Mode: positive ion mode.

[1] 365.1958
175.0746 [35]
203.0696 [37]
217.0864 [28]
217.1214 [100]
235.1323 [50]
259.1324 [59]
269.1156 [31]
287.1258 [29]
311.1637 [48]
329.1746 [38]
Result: Ion C20H29O6+, likely [M+H]+ of C20H28O6; structure open. Eluted at 329 s.
Peak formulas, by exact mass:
- 175.0746 = C11H11O2+
- 203.0696 = C12H11O3+
- 217.0864 = C13H13O3+
- 217.1214 = C14H17O2+
- 235.1323 = C14H19O3+
- 259.1324 = C16H19O3+
- 269.1156 = C17H17O3+ (C3H12O3 lost)
- 287.1258 = C17H19O4+ (C3H10O2 lost)
- 311.1637 = C20H23O3+ (3 H2O lost)
- 329.1746 = C20H25O4+ (2 H2O lost)
Structure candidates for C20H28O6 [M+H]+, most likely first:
- 0.19 CC(C)C(=O)C1=C(O)C2(O)C(=O)CC3C(C)(C)C(C(C)(C)O)CC32C1=O
- 0.81 other

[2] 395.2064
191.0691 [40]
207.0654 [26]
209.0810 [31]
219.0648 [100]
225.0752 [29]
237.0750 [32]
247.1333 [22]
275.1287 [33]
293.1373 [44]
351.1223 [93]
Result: Ion C21H31O7+, likely [M+H]+ of C21H30O7; structure open. Eluted at 332 s.
Peak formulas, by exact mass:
- 191.0691 = C11H11O3+
- 207.0654 = C11H11O4+
- 209.0810 = C11H13O4+
- 219.0648 = C12H11O4+
- 225.0752 = C11H13O5+
- 237.0750 = C12H13O5+
- 247.1333 = C15H19O3+
- 275.1287 = C16H19O4+
- 293.1373 = C16H21O5+

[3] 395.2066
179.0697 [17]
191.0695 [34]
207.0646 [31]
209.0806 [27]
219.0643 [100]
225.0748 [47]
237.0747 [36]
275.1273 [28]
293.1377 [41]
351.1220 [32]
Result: Ion C21H31O7+, likely [M+H]+ of C21H30O7; structure open. Eluted at 334 s.
Peak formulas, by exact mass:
- 179.0697 = C10H11O3+
- 191.0695 = C11H11O3+
- 207.0646 = C11H11O4+
- 209.0806 = C11H13O4+
- 219.0643 = C12H11O4+
- 225.0748 = C11H13O5+
- 237.0747 = C12H13O5+
- 275.1273 = C16H19O4+
- 293.1377 = C16H21O5+

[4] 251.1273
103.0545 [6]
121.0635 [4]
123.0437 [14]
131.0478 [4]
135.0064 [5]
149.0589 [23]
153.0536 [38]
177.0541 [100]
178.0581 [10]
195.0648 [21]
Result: Ion C14H19O4+, likely [M+H]+ of C14H18O4; structure open. Eluted at 342 s.
Peak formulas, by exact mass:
- 103.0545 = C8H7+
- 123.0437 = C7H7O2+
- 149.0589 = C9H9O2+
- 153.0536 = C8H9O3+ (C6H10O lost)
- 177.0541 = C10H9O3+ (C4H10O lost)
- 195.0648 = C10H11O4+ (C4H8 lost)

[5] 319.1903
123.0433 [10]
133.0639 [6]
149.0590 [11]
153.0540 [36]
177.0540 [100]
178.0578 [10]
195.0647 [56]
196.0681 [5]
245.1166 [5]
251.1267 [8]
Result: Ion C19H27O4+, likely [M+H]+ of C19H26O4; structure open. Eluted at 344 s.
Peak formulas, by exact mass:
- 123.0433 = C7H7O2+
- 133.0639 = C9H9O+
- 149.0590 = C9H9O2+
- 153.0540 = C8H9O3+
- 177.0540 = C10H9O3+
- 195.0647 = C10H11O4+
- 245.1166 = C15H17O3+ (C4H10O lost)
- 251.1267 = C14H19O4+ (C5H8 lost)

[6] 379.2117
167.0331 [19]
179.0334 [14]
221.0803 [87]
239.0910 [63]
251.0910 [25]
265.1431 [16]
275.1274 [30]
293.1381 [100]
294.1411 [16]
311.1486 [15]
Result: Ion C21H31O6+, likely [M+H]+ of C21H30O6; structure open. Eluted at 344 s.
Peak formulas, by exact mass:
- 167.0331 = C8H7O4+
- 179.0334 = C9H7O4+
- 221.0803 = C12H13O4+
- 239.0910 = C12H15O5+
- 251.0910 = C13H15O5+
- 265.1431 = C15H21O4+
- 275.1274 = C16H19O4+
- 293.1381 = C16H21O5+ (C5H10O lost)
- 311.1486 = C16H23O6+ (C5H8 lost)

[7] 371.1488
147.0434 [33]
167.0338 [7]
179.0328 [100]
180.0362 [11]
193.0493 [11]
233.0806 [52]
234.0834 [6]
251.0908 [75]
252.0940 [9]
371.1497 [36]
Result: The ion is C21H23O6+. Eluted at 351 s.
Peak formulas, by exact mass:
- 147.0434 = C9H7O2+
- 167.0338 = C8H7O4+
- 179.0328 = C9H7O4+
- 193.0493 = C10H9O4+
- 233.0806 = C13H13O4+
- 251.0908 = C13H15O5+
- 371.1497 = C21H23O6+ precursor

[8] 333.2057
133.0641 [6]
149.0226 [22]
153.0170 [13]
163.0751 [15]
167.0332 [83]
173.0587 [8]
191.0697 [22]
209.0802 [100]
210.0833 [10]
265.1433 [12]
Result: Ion C20H29O4+, likely [M+H]+ of C20H28O4; structure open. Eluted at 356 s.
Peak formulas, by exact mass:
- 133.0641 = C9H9O+
- 149.0226 = C8H5O3+
- 153.0170 = C7H5O4+
- 163.0751 = C10H11O2+
- 167.0332 = C8H7O4+
- 173.0587 = C11H9O2+
- 191.0697 = C11H11O3+
- 209.0802 = C11H13O4+
- 265.1433 = C15H21O4+ (C5H8 lost)
Structure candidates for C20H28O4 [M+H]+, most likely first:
- 0.11 Hulupone, CC(C)=CCC1(CC=C(C)C)C(=O)C(O)=C(C(=O)CC(C)C)C1=O
- 0.09 CCC(C)C(=O)C1=C(O)C(=O)C(CC=C(C)C)(CC=C(C)C)C1=O
- 0.80 other

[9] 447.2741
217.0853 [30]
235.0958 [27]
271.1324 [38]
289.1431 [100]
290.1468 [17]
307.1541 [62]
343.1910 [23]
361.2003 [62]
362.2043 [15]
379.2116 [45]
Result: Ion C26H39O6+, likely [M+H]+ of C26H38O6; structure open. Eluted at 361 s.
Peak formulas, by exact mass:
- 217.0853 = C13H13O3+
- 235.0958 = C13H15O4+
- 271.1324 = C17H19O3+
- 289.1431 = C17H21O4+
- 307.1541 = C17H23O5+
- 343.1910 = C21H27O4+
- 361.2003 = C21H29O5+ (C5H10O lost)
- 379.2116 = C21H31O6+ (C5H8 lost)

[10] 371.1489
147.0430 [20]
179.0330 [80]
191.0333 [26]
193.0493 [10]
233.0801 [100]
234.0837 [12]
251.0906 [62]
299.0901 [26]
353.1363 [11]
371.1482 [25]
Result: Ion C21H23O6+, likely [M+H]+ of C21H22O6; structure open. Eluted at 362 s.
Peak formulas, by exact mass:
- 147.0430 = C9H7O2+
- 179.0330 = C9H7O4+
- 191.0333 = C10H7O4+
- 193.0493 = C10H9O4+
- 233.0801 = C13H13O4+
- 251.0906 = C13H15O5+
- 299.0901 = C17H15O5+ (C4H8O lost)
- 353.1363 = C21H21O5+ (H2O lost)
- 371.1482 = C21H23O6+ precursor

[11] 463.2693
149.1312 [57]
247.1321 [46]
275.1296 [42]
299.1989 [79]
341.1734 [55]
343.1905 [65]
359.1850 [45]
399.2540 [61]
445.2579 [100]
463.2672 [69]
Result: The ion is C26H39O7+. Eluted at 363 s.
Peak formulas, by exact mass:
- 149.1312 = C11H17+
- 247.1321 = C15H19O3+
- 299.1989 = C20H27O2+
- 343.1905 = C21H27O4+
- 359.1850 = C21H27O5+
- 399.2540 = C25H35O4+ (CH2O2 + H2O lost)
- 445.2579 = C26H37O6+ (H2O lost)
- 463.2672 = C26H39O7+ precursor

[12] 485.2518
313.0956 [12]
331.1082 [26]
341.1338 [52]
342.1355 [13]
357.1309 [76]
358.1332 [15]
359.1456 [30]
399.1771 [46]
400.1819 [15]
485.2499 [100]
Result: The ion is C26H38NaO7+. Another ion of the same compound would help confirm this. Eluted at 364 s.
Peak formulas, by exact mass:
- 341.1338 = C18H22NaO5+
- 357.1309 = C18H22NaO6+
- 485.2499 = C26H38NaO7+ precursor

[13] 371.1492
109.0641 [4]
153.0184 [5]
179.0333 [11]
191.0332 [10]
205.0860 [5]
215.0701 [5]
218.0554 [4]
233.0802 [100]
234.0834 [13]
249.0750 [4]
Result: The ion is C21H23O6+. Eluted at 364 s.
Peak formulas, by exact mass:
- 153.0184 = C7H5O4+
- 179.0333 = C9H7O4+
- 191.0332 = C10H7O4+
- 205.0860 = C12H13O3+
- 215.0701 = C13H11O3+
- 233.0802 = C13H13O4+

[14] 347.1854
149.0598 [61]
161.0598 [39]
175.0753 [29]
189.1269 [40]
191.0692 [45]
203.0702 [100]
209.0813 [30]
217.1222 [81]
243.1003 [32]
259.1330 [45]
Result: The ion is C20H27O5+. Eluted at 369 s.
Peak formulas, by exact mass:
- 149.0598 = C9H9O2+
- 161.0598 = C10H9O2+
- 175.0753 = C11H11O2+
- 189.1269 = C13H17O+
- 191.0692 = C11H11O3+
- 203.0702 = C12H11O3+
- 209.0813 = C11H13O4+
- 217.1222 = C14H17O2+
- 243.1003 = C15H15O3+
- 259.1330 = C16H19O3+ (C4H8O2 lost)

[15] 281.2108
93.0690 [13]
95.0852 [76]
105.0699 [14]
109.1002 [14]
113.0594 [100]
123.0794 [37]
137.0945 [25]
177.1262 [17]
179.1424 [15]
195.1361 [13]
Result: The ion is C17H29O3+. Eluted at 371 s.
Peak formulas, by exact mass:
- 93.0690 = C7H9+
- 95.0852 = C7H11+
- 105.0699 = C8H9+
- 109.1002 = C8H13+
- 113.0594 = C6H9O2+
- 123.0794 = C8H11O+
- 137.0945 = C9H13O+
- 177.1262 = C12H17O+
- 179.1424 = C12H19O+
- 195.1361 = C12H19O2+ (C5H10O lost)

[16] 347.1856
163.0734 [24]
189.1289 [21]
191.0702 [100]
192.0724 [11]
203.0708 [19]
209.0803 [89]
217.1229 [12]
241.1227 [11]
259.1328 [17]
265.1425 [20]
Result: The ion is C20H27O5+. Eluted at 372 s.
Peak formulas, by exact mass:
- 163.0734 = C10H11O2+
- 191.0702 = C11H11O3+
- 203.0708 = C12H11O3+
- 209.0803 = C11H13O4+
- 217.1229 = C14H17O2+
- 241.1227 = C16H17O2+
- 259.1328 = C16H19O3+ (C4H8O2 lost)
- 265.1425 = C15H21O4+ (C5H6O lost)
Structure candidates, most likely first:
- 0.08 CC(C)=CCC1=C2OC(C)(C)CC3OC23C(=O)C(C(=O)C(C)C)=C1O as [M+H]+
- 0.07 CC(C)=CCC1(O)C(=O)C(C(=O)C(C)C)=C(O)C2=C1OC(C)(C)C(O)C2 as [M+H-H2O]+
- 0.85 other

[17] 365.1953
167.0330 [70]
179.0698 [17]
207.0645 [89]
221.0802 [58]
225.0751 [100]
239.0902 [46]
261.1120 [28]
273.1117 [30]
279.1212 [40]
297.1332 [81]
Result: Ion C20H29O6+, likely [M+H]+ of C20H28O6; structure open. Eluted at 374 s.
Peak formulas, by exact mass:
- 167.0330 = C8H7O4+
- 179.0698 = C10H11O3+
- 207.0645 = C11H11O4+
- 221.0802 = C12H13O4+
- 225.0751 = C11H13O5+
- 239.0902 = C12H15O5+
- 261.1120 = C15H17O4+
- 279.1212 = C15H19O5+ (C5H10O lost)
- 297.1332 = C15H21O6+ (C5H8 lost)
Structure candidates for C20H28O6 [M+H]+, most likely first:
- 0.18 CC(C)=CCC1(O)C(=O)C(C(=O)C(C)C)=C(O)C2=C1OC(C(C)(C)O)C2
- 0.08 CC(C)=CCC1(O)C(=O)C(C(=O)C(C)C)=C(O)C2=C1OC(C)(C)C(O)C2
- 0.74 other

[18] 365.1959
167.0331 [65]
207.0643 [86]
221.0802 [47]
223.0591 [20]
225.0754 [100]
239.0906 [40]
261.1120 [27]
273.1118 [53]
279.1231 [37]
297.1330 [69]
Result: Ion C20H29O6+, likely [M+H]+ of C20H28O6; structure open. Eluted at 374 s.
Peak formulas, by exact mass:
- 167.0331 = C8H7O4+
- 207.0643 = C11H11O4+
- 221.0802 = C12H13O4+
- 223.0591 = C11H11O5+
- 225.0754 = C11H13O5+
- 239.0906 = C12H15O5+
- 261.1120 = C15H17O4+
- 279.1231 = C15H19O5+ (C5H10O lost)
- 297.1330 = C15H21O6+ (C5H8 lost)
Structure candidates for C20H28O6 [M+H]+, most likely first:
- 0.18 CC(C)=CCC1(O)C(=O)C(C(=O)C(C)C)=C(O)C2=C1OC(C(C)(C)O)C2
- 0.08 CC(C)=CCC1(O)C(=O)C(C(=O)C(C)C)=C(O)C2=C1OC(C)(C)C(O)C2
- 0.74 other

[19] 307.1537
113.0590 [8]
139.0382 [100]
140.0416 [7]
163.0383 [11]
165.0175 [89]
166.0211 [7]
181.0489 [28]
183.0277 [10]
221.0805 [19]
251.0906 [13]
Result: Ion C17H23O5+, likely [M+H]+ of C17H22O5; structure open. Eluted at 376 s.
Peak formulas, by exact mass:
- 113.0590 = C6H9O2+
- 139.0382 = C7H7O3+
- 163.0383 = C9H7O3+
- 165.0175 = C8H5O4+
- 181.0489 = C9H9O4+
- 183.0277 = C8H7O5+
- 221.0805 = C12H13O4+ (C5H10O lost)
- 251.0906 = C13H15O5+ (C4H8 lost)

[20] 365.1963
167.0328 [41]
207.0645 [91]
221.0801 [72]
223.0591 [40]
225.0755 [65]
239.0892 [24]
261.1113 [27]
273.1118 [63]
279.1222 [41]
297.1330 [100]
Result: Ion C20H29O6+, likely [M+H]+ of C20H28O6; structure open. Eluted at 376 s.
Peak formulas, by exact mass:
- 167.0328 = C8H7O4+
- 207.0645 = C11H11O4+
- 221.0801 = C12H13O4+
- 223.0591 = C11H11O5+
- 225.0755 = C11H13O5+
- 239.0892 = C12H15O5+
- 261.1113 = C15H17O4+
- 279.1222 = C15H19O5+ (C5H10O lost)
- 297.1330 = C15H21O6+ (C5H8 lost)
Structure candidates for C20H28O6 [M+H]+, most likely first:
- 0.18 CC(C)=CCC1(O)C(=O)C(C(=O)C(C)C)=C(O)C2=C1OC(C(C)(C)O)C2
- 0.08 CC(C)=CCC1(O)C(=O)C(C(=O)C(C)C)=C(O)C2=C1OC(C)(C)C(O)C2
- 0.74 other

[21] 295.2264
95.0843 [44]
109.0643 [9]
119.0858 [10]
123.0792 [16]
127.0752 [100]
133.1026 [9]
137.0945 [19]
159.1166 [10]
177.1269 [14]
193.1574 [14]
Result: Ion C18H31O3+, likely [M+H]+ of C18H30O3; structure open. Eluted at 389 s.
Peak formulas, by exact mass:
- 95.0843 = C7H11+
- 109.0643 = C7H9O+
- 119.0858 = C9H11+
- 123.0792 = C8H11O+
- 127.0752 = C7H11O2+
- 137.0945 = C9H13O+
- 159.1166 = C12H15+
- 177.1269 = C12H17O+
- 193.1574 = C13H21O+

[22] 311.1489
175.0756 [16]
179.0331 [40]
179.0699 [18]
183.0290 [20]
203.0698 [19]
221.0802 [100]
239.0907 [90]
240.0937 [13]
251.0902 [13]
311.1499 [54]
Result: The ion is C16H23O6+. Eluted at 390 s.
Peak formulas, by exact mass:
- 175.0756 = C11H11O2+
- 179.0331 = C9H7O4+
- 179.0699 = C10H11O3+
- 183.0290 = C8H7O5+
- 221.0802 = C12H13O4+ (C4H10O2 lost)
- 239.0907 = C12H15O5+ (C4H8O lost)
- 251.0902 = C13H15O5+ (C3H8O lost)
- 311.1499 = C16H23O6+ precursor

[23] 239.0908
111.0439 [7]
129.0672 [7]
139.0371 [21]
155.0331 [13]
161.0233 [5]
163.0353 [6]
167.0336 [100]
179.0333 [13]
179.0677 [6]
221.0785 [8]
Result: Ion C12H15O5+, likely [M+H]+ of C12H14O5; structure open. Eluted at 394 s.
Peak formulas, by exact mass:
- 111.0439 = C6H7O2+
- 139.0371 = C7H7O3+
- 155.0331 = C7H7O4+ (C5H8O lost)
- 161.0233 = C9H5O3+ (C3H10O2 lost)
- 167.0336 = C8H7O4+ (C4H8O lost)
- 179.0333 = C9H7O4+ (C3H8O lost)
- 221.0785 = C12H13O4+ (H2O lost)

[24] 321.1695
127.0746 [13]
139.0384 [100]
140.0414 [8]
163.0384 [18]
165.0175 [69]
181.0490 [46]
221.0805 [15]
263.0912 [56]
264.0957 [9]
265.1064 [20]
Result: Ion C18H25O5+, likely [M+H]+ of C18H24O5; structure open. Eluted at 399 s.
Peak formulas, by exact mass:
- 127.0746 = C7H11O2+
- 139.0384 = C7H7O3+
- 163.0384 = C9H7O3+
- 165.0175 = C8H5O4+
- 181.0490 = C9H9O4+
- 221.0805 = C12H13O4+
- 263.0912 = C14H15O5+ (C4H10 lost)
- 265.1064 = C14H17O5+ (C4H8 lost)

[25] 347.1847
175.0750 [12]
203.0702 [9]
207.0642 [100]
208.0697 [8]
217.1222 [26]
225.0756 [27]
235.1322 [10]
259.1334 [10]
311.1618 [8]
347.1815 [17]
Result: The ion is C20H27O5+. Eluted at 399 s.
Peak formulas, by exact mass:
- 175.0750 = C11H11O2+
- 203.0702 = C12H11O3+
- 207.0642 = C11H11O4+
- 217.1222 = C14H17O2+
- 225.0756 = C11H13O5+
- 235.1322 = C14H19O3+
- 259.1334 = C16H19O3+ (C4H8O2 lost)
- 311.1618 = C20H23O3+ (2 H2O lost)
- 347.1815 = C20H27O5+ precursor

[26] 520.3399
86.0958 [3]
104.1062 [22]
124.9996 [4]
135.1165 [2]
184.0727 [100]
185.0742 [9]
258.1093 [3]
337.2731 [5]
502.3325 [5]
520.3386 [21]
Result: Lipid: LPC 18:2 (C26H50NO7P, [M+H]+). Double-bond position and branching are not determined. Eluted at 410 s.
Peak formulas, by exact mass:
- 104.1062 = C5H14NO+
- 124.9996 = C2H6O4P+
- 184.0727 = C5H15NO4P+
- 337.2731 = C21H37O3+
- 520.3386 = C26H51NO7P+ precursor

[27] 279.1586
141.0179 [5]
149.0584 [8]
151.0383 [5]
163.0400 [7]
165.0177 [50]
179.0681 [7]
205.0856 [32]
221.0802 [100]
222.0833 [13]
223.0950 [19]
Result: Ion C16H23O4+, likely [M+H]+ of C16H22O4; structure open. Eluted at 414 s.
Peak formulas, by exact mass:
- 141.0179 = C6H5O4+
- 149.0584 = C9H9O2+
- 151.0383 = C8H7O3+
- 165.0177 = C8H5O4+
- 179.0681 = C10H11O3+
- 205.0856 = C12H13O3+ (C4H10O lost)
- 221.0802 = C12H13O4+ (C4H10 lost)
- 223.0950 = C12H15O4+ (C4H8 lost)
Structure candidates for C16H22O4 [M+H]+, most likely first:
- 0.07 CC(C)=CCc1c(O)cc(O)c(C(=O)CC(C)C)c1O
- 0.03 CCC(C)C(=O)c1c(O)cc(O)c(CC=C(C)C)c1O
- 0.90 other

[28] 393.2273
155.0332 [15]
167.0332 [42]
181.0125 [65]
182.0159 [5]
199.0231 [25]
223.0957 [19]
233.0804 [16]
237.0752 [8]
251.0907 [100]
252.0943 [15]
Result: Ion C22H33O6+, likely [M+H]+ of C22H32O6; structure open. Eluted at 415 s.
Peak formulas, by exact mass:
- 155.0332 = C7H7O4+
- 167.0332 = C8H7O4+
- 181.0125 = C8H5O5+
- 199.0231 = C8H7O6+
- 223.0957 = C12H15O4+
- 233.0804 = C13H13O4+
- 237.0752 = C12H13O5+
- 251.0907 = C13H15O5+

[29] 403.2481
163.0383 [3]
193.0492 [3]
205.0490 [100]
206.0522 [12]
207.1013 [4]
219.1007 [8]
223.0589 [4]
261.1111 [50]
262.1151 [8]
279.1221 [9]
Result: Ion C24H35O5+, likely [M+H]+ of C24H34O5; structure open. Eluted at 423 s.
Peak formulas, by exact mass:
- 205.0490 = C11H9O4+
- 219.1007 = C13H15O3+
- 261.1111 = C15H17O4+
- 279.1221 = C15H19O5+

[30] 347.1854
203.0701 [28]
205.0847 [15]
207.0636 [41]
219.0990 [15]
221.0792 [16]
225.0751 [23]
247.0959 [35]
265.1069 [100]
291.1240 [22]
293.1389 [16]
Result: The ion is C20H27O5+. Eluted at 423 s.
Peak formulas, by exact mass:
- 203.0701 = C12H11O3+
- 205.0847 = C12H13O3+
- 207.0636 = C11H11O4+
- 219.0990 = C13H15O3+
- 221.0792 = C12H13O4+
- 225.0751 = C11H13O5+
- 247.0959 = C14H15O4+
- 265.1069 = C14H17O5+ (C6H10 lost)
- 293.1389 = C16H21O5+ (C4H6 lost)

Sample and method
Source given for the study: food metagenome
MS platform: maXis
Setting: solid material, frozen
Food category: food_source_plant
Extract: ethanol-water (19:1)
Material: Grain_mixtures_zoo_foods_other_plant
Method: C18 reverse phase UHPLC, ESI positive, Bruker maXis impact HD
Data set: GFOP - Food - Beverage - Data set 1
